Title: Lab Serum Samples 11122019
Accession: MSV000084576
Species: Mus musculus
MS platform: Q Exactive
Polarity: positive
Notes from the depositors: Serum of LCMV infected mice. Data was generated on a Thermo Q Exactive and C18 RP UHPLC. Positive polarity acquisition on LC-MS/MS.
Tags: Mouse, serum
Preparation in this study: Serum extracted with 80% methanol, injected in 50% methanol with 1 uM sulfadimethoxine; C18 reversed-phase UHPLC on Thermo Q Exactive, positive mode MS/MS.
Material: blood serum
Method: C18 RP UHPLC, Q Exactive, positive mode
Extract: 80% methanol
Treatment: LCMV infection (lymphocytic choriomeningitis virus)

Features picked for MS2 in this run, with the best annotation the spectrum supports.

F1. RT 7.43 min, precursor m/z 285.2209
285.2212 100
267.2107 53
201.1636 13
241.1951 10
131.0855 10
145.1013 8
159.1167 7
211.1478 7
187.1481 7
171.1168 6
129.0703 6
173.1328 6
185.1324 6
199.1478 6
The ion is C20H29O+. Class: Fatty Acyls.
Peaks: 129.0703 C10H9+ | 131.0855 C10H11+ | 145.1013 C11H13+ | 159.1167 C12H15+ | 171.1168 C13H15+ | 173.1328 C13H17+ | 185.1324 C14H17+ | 187.1481 C14H19+ loss of C6H10O | 199.1478 C15H19+ loss of C5H10O | 201.1636 C15H21+ loss of C5H8O | 211.1478 C16H19+ loss of C4H10O | 241.1951 C18H25+ loss of C2H4O | 267.2107 C20H27+ loss of H2O | 285.2212 precursor

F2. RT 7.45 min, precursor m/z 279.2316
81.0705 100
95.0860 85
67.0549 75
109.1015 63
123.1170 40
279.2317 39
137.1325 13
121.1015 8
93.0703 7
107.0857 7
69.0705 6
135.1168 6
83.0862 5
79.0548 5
The ion is C18H31O2+. Class: Fatty Acyls.
Peaks: 67.0549 C5H7+ | 69.0705 C5H9+ | 79.0548 C6H7+ | 81.0705 C6H9+ | 83.0862 C6H11+ | 93.0703 C7H9+ | 95.0860 C7H11+ | 107.0857 C8H11+ | 109.1015 C8H13+ | 121.1015 C9H13+ | 123.1170 C9H15+ | 135.1168 C10H15+ | 137.1325 C10H17+ | 279.2317 precursor

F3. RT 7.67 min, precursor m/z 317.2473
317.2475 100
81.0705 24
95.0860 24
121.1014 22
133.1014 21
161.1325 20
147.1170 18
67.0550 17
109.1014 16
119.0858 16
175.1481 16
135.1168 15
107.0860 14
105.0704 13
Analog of FA 22:5; mass difference -14.0157, -CH2. That gives C21H32O2 ([M+H]+). Probably one CH2 fewer (demethylated form or lower homolog); the site is not known.
Peaks: 67.0550 C5H7+ | 81.0705 C6H9+ | 95.0860 C7H11+ | 105.0704 C8H9+ | 107.0860 C8H11+ | 109.1014 C8H13+ | 119.0858 C9H11+ | 121.1014 C9H13+ | 133.1014 C10H13+ | 135.1168 C10H15+ | 147.1170 C11H15+ | 161.1325 C12H17+ | 175.1481 C13H19+ | 317.2475 precursor

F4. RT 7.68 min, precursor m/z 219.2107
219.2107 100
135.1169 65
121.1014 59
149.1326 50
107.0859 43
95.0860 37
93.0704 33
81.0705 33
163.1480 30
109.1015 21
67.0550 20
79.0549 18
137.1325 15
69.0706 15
The ion is C16H27+.
Peaks: 67.0550 C5H7+ | 69.0706 C5H9+ | 79.0549 C6H7+ | 81.0705 C6H9+ | 93.0704 C7H9+ | 95.0860 C7H11+ | 107.0859 C8H11+ | 109.1015 C8H13+ | 121.1014 C9H13+ loss of C7H14 | 135.1169 C10H15+ loss of C6H12 | 137.1325 C10H17+ loss of C6H10 | 149.1326 C11H17+ loss of C5H10 | 163.1480 C12H19+ loss of C4H8 | 219.2107 precursor

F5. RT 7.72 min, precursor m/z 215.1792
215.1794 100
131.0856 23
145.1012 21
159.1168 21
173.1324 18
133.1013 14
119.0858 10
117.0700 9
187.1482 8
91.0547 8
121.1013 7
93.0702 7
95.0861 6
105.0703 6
The ion is C16H23+.
Peaks: 91.0547 C7H7+ | 93.0702 C7H9+ | 95.0861 C7H11+ | 105.0703 C8H9+ | 117.0700 C9H9+ loss of C7H14 | 119.0858 C9H11+ loss of C7H12 | 121.1013 C9H13+ loss of C7H10 | 131.0856 C10H11+ loss of C6H12 | 133.1013 C10H13+ loss of C6H10 | 145.1012 C11H13+ loss of C5H10 | 159.1168 C12H15+ loss of C4H8 | 173.1324 C13H17+ loss of C3H6 | 187.1482 C14H19+ loss of C2H4 | 215.1794 precursor

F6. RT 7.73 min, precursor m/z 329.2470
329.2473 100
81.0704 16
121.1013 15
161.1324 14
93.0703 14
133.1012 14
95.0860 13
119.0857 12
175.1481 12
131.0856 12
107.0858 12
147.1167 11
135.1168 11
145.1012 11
The ion is C22H33O2+. Class: Fatty Acyls.
Peaks: 81.0704 C6H9+ | 93.0703 C7H9+ | 95.0860 C7H11+ | 107.0858 C8H11+ | 119.0857 C9H11+ | 121.1013 C9H13+ | 131.0856 C10H11+ | 133.1012 C10H13+ | 135.1168 C10H15+ | 145.1012 C11H13+ | 147.1167 C11H15+ | 161.1324 C12H17+ | 175.1481 C13H19+ | 329.2473 precursor

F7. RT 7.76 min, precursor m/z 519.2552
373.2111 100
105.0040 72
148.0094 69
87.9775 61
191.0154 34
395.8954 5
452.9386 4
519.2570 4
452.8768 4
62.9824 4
No confident match or formula.

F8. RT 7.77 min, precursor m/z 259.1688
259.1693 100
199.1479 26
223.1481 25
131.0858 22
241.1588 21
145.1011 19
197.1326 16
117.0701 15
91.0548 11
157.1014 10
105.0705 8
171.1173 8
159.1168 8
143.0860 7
The ion is C17H23O2+.
Peaks: 91.0548 C7H7+ | 105.0705 C8H9+ | 117.0701 C9H9+ | 131.0858 C10H11+ | 143.0860 C11H11+ | 145.1011 C11H13+ | 157.1014 C12H13+ | 159.1168 C12H15+ | 171.1173 C13H15+ loss of C4H8O2 | 197.1326 C15H17+ loss of C2H6O2 | 199.1479 C15H19+ loss of C2H4O2 | 223.1481 C17H19+ loss of 2 H2O | 241.1588 C17H21O+ loss of H2O | 259.1693 precursor

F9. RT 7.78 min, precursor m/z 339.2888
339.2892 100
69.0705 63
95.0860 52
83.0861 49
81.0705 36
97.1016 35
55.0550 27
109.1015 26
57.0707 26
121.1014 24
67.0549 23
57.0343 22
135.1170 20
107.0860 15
The ion is C21H39O3+. Class: Glycerolipids.
Peaks: 55.0550 C4H7+ | 57.0343 C3H5O+ | 57.0707 C4H9+ | 67.0549 C5H7+ | 69.0705 C5H9+ | 81.0705 C6H9+ | 83.0861 C6H11+ | 95.0860 C7H11+ | 97.1016 C7H13+ | 107.0860 C8H11+ | 109.1015 C8H13+ | 121.1014 C9H13+ | 135.1170 C10H15+ | 339.2892 precursor

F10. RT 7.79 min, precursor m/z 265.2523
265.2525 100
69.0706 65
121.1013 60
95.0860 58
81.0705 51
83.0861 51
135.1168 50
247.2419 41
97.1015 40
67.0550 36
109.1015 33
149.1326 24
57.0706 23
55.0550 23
Ion C18H33O+, likely [M+H-H2O]+ of C18H34O2; structure open. Class: Fatty Acyls.
Peaks: 55.0550 C4H7+ | 57.0706 C4H9+ | 67.0550 C5H7+ | 69.0706 C5H9+ | 81.0705 C6H9+ | 83.0861 C6H11+ | 95.0860 C7H11+ | 97.1015 C7H13+ | 109.1015 C8H13+ | 121.1013 C9H13+ | 135.1168 C10H15+ | 149.1326 C11H17+ | 247.2419 C18H31+ loss of H2O | 265.2525 precursor

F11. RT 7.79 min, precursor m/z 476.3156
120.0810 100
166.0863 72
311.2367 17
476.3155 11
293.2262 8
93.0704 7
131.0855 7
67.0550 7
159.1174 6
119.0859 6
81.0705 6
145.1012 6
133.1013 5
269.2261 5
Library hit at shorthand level: FA 22:6 amide of phenylalanine | C31H41NO3 | [M+H]+.
Peaks: 81.0705 C6H9+ | 93.0704 C7H9+ | 119.0859 C9H11+ | 120.0810 C8H10N+ | 131.0855 C10H11+ | 133.1013 C10H13+ | 145.1012 C11H13+ | 159.1174 C12H15+ | 166.0863 C9H12NO2+ | 293.2262 C22H29+ | 311.2367 C22H31O+ | 476.3155 precursor

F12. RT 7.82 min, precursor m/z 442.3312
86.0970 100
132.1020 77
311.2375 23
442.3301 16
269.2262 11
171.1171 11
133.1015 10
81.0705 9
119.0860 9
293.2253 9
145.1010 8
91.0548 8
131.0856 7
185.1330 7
Ion C28H44NO3+, likely [M+H]+ of C28H43NO3; structure open. Class: Carboxylic acids and derivatives.
Peaks: 81.0705 C6H9+ | 86.0970 C5H12N+ | 91.0548 C7H7+ | 119.0860 C9H11+ | 131.0856 C10H11+ | 132.1020 C6H14NO2+ | 133.1015 C10H13+ | 145.1010 C11H13+ | 171.1171 C13H15+ | 185.1330 C14H17+ | 269.2262 C20H29+ | 311.2375 C22H31O+ | 442.3301 precursor

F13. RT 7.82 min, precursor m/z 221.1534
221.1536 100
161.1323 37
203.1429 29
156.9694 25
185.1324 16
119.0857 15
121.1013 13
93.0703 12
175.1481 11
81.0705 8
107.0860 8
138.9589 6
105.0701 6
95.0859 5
The ion is C14H21O2+.
Peaks: 81.0705 C6H9+ | 93.0703 C7H9+ | 95.0859 C7H11+ | 105.0701 C8H9+ | 107.0860 C8H11+ | 119.0857 C9H11+ | 121.1013 C9H13+ | 161.1323 C12H17+ loss of C2H4O2 | 175.1481 C13H19+ loss of CH2O2 | 185.1324 C14H17+ loss of 2 H2O | 203.1429 C14H19O+ loss of H2O | 221.1536 precursor

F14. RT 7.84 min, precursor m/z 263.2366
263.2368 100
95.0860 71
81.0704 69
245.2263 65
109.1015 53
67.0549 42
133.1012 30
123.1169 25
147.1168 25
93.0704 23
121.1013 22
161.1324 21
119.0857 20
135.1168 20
The ion is C18H31O+. Class: Fatty Acyls.
Peaks: 67.0549 C5H7+ | 81.0704 C6H9+ | 93.0704 C7H9+ | 95.0860 C7H11+ | 109.1015 C8H13+ | 119.0857 C9H11+ | 121.1013 C9H13+ | 123.1169 C9H15+ | 133.1012 C10H13+ | 135.1168 C10H15+ | 147.1168 C11H15+ | 161.1324 C12H17+ | 245.2263 C18H29+ loss of H2O | 263.2368 precursor

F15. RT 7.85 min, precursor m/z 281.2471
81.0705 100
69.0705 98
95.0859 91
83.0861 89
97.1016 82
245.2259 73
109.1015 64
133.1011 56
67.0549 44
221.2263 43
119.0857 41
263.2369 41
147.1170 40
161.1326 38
The ion is C18H33O2+. Class: Fatty Acyls.
Peaks: 67.0549 C5H7+ | 69.0705 C5H9+ | 81.0705 C6H9+ | 83.0861 C6H11+ | 95.0859 C7H11+ | 97.1016 C7H13+ | 109.1015 C8H13+ | 119.0857 C9H11+ | 133.1011 C10H13+ | 147.1170 C11H15+ | 221.2263 C16H29+ loss of C2H4O2 | 245.2259 C18H29+ loss of 2 H2O | 263.2369 C18H31O+ loss of H2O

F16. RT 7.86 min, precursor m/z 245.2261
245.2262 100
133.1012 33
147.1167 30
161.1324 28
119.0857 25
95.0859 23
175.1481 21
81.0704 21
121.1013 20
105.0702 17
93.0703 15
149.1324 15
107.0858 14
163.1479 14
The ion is C18H29+.
Peaks: 81.0704 C6H9+ | 93.0703 C7H9+ | 95.0859 C7H11+ | 105.0702 C8H9+ | 107.0858 C8H11+ | 119.0857 C9H11+ | 121.1013 C9H13+ | 133.1012 C10H13+ | 147.1167 C11H15+ loss of C7H14 | 149.1324 C11H17+ loss of C7H12 | 161.1324 C12H17+ loss of C6H12 | 163.1479 C12H19+ loss of C6H10 | 175.1481 C13H19+ loss of C5H10 | 245.2262 precursor

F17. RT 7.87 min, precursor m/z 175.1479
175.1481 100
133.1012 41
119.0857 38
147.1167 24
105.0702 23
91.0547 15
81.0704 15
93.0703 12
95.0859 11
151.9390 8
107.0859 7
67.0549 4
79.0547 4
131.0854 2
The ion is C13H19+.
Candidates for C13H20O [M+H-H2O]+, with the chance of each: 2,5,5-trimethyl-1,3,6,7-tetrahydronaphthalen-2-ol, CC1(O)CC=C2C(=CCCC2(C)C)C1, p=0.12 | CC1=CC2=CC(O)CC(C)(C)C2CC1 (in silico), p=0.03 | not listed, p=0.85
Peaks: 67.0549 C5H7+ | 79.0547 C6H7+ loss of C7H12 | 81.0704 C6H9+ loss of C7H10 | 91.0547 C7H7+ loss of C6H12 | 93.0703 C7H9+ loss of C6H10 | 95.0859 C7H11+ loss of C6H8 | 105.0702 C8H9+ loss of C5H10 | 107.0859 C8H11+ loss of C5H8 | 119.0857 C9H11+ loss of C4H8 | 131.0854 C10H11+ loss of C3H8 | 133.1012 C10H13+ loss of C3H6 | 147.1167 C11H15+ loss of C2H4 | 175.1481 precursor

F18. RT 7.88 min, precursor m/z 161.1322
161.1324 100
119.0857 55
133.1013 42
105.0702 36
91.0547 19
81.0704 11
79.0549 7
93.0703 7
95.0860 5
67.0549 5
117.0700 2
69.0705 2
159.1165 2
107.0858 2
The ion is C12H17+.
Peaks: 67.0549 C5H7+ loss of C7H10 | 69.0705 C5H9+ loss of C7H8 | 79.0549 C6H7+ loss of C6H10 | 81.0704 C6H9+ loss of C6H8 | 91.0547 C7H7+ loss of C5H10 | 93.0703 C7H9+ loss of C5H8 | 95.0860 C7H11+ loss of C5H6 | 105.0702 C8H9+ loss of C4H8 | 117.0700 C9H9+ loss of C3H8 | 119.0857 C9H11+ loss of C3H6 | 133.1013 C10H13+ loss of C2H4 | 161.1324 precursor

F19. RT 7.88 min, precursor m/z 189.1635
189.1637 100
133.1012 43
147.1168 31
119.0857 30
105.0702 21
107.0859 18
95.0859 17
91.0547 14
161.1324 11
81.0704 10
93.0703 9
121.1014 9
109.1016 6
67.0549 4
The ion is C14H21+.
Peaks: 67.0549 C5H7+ | 81.0704 C6H9+ | 91.0547 C7H7+ loss of C7H14 | 93.0703 C7H9+ loss of C7H12 | 95.0859 C7H11+ loss of C7H10 | 105.0702 C8H9+ loss of C6H12 | 107.0859 C8H11+ loss of C6H10 | 109.1016 C8H13+ loss of C6H8 | 119.0857 C9H11+ loss of C5H10 | 121.1014 C9H13+ loss of C5H8 | 133.1012 C10H13+ loss of C4H8 | 147.1168 C11H15+ loss of C3H6 | 161.1324 C12H17+ loss of C2H4 | 189.1637 precursor

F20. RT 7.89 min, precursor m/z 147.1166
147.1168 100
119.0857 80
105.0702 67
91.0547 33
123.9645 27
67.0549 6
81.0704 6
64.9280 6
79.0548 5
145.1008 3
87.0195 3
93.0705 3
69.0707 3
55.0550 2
The ion is C11H15+.
Peaks: 67.0549 C5H7+ loss of C6H8 | 79.0548 C6H7+ loss of C5H8 | 81.0704 C6H9+ loss of C5H6 | 91.0547 C7H7+ loss of C4H8 | 105.0702 C8H9+ loss of C3H6 | 119.0857 C9H11+ loss of C2H4 | 147.1168 precursor
